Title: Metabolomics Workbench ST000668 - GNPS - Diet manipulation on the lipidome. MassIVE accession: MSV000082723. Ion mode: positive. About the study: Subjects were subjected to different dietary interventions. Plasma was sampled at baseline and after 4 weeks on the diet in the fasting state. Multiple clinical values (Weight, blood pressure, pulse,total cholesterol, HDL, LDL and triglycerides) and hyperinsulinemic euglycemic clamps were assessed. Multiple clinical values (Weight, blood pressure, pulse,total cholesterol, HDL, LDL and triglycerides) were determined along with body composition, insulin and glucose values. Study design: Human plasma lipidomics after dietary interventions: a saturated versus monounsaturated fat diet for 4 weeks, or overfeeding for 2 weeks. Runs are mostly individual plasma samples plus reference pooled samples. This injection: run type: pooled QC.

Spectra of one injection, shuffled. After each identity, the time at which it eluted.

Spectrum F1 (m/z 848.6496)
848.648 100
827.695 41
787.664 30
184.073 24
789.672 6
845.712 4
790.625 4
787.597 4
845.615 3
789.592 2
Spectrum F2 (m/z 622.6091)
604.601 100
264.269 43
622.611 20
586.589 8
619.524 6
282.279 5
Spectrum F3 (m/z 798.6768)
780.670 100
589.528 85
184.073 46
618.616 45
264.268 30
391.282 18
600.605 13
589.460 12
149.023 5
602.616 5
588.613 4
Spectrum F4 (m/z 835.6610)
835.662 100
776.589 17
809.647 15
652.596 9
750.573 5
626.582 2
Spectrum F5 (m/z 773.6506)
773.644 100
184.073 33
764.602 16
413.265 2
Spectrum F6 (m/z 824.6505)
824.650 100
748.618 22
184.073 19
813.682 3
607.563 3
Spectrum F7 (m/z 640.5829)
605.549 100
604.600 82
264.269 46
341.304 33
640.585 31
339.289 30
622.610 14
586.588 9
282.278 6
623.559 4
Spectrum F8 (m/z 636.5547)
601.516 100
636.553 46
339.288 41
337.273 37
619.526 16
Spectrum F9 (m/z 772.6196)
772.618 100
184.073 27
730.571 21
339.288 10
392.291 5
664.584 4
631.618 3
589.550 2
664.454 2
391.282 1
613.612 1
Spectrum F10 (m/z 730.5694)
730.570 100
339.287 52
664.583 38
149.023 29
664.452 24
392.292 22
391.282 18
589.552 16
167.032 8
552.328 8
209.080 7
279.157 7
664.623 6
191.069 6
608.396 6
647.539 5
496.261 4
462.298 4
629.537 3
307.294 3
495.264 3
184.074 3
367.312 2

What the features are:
F1 (848.6496): ether phosphatidylcholine; PC O-42:6; C50H90NO7P; [M+H]+. It comes off at 485 s.
Peak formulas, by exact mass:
184.073 C5H15NO4P+
787.597 C48H84O6P+ (loss of C2H7NO)
848.648 precursor
F2 (622.6091): [M+H]+ of Cer 18:1;O2/22:0, C40H79NO3 (rule-based lipid annotation). Double-bond positions are not determined. It comes off at 510 s.
Peak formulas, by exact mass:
264.269 C18H34N+
282.279 C18H36NO+
586.589 C40H76NO+ (loss of 2 H2O)
604.601 C40H78NO2+ (loss of H2O)
622.611 precursor
F3 (798.6768): hexosylceramide; HexCer 18:1;O2/23:0; C47H91NO8; [M+H]+. It comes off at 495 s.
Peak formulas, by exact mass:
149.023 C8H5O3+
264.268 C18H34N+
391.282 C24H39O4+
600.605 C41H78NO+
618.616 C41H80NO2+
780.670 C47H90NO7+ (loss of H2O)
F4 (835.6610): C47H93N2NaO6P+; most likely C47H93N2O6P as [M+Na]+. No structure assigned. Class: Sphingolipids. It comes off at 478 s.
Peak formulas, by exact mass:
750.573 C42H82NNaO6P+ (loss of C5H11N)
776.589 C44H84NNaO6P+ (loss of C3H9N)
835.662 precursor
F5 (773.6506): Fragments are those of a sphingomyelin. Mass fits SM 39:1;O2, C44H89N2O6P, as [M+H]+. It comes off at 475 s.
Peak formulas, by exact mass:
184.073 C5H15NO4P+
773.644 precursor
F6 (824.6505): [M+H]+ of PC O-40:4, C48H90NO7P (rule-based lipid annotation). It comes off at 480 s.
Peak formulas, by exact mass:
184.073 C5H15NO4P+
607.563 C39H75O4+
748.618 C42H87NO7P+ (loss of C6H4)
824.650 precursor
F7 (640.5829): Ion formula C39H78NO5+; adduct and structure open. Class: Glycerolipids. It comes off at 510 s.
Peak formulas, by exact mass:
264.269 C18H34N+
282.278 C18H36NO+
339.289 C21H39O3+
341.304 C21H41O3+
605.549 C39H73O4+ (loss of H2O + NH3)
623.559 C39H75O5+ (loss of NH3)
640.585 precursor
F8 (636.5547): Fragments are those of a diacylglycerol. Mass fits DG 18:1_18:2, C39H70O5, as [M+NH4]+. It comes off at 464 s.
Peak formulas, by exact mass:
337.273 C21H37O3+
339.288 C21H39O3+
601.516 C39H69O4+ (loss of H2O + NH3)
619.526 C39H71O5+ (loss of NH3)
636.553 precursor
F9 (772.6196): Lipid: PC O-36:2 (C44H86NO7P, [M+H]+). It comes off at 472 s.
Peak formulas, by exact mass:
184.073 C5H15NO4P+
339.288 C21H39O3+
391.282 C24H39O4+
613.612 C39H81O4+
730.571 C41H81NO7P+ (loss of C3H6)
772.618 precursor
F10 (730.5694): Ion formula C41H81NO7P+; adduct and structure open. Class: Glycerophospholipids. It comes off at 471 s.
Peak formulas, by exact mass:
149.023 C8H5O3+
184.074 C5H15NO4P+
191.069 C11H11O3+
209.080 C11H13O4+
279.157 C16H23O4+
339.287 C21H39O3+
391.282 C24H39O4+
462.298 C23H45NO6P+
589.552 C39H73O3+
647.539 C37H76O6P+ (loss of C4H5NO)
730.570 precursor
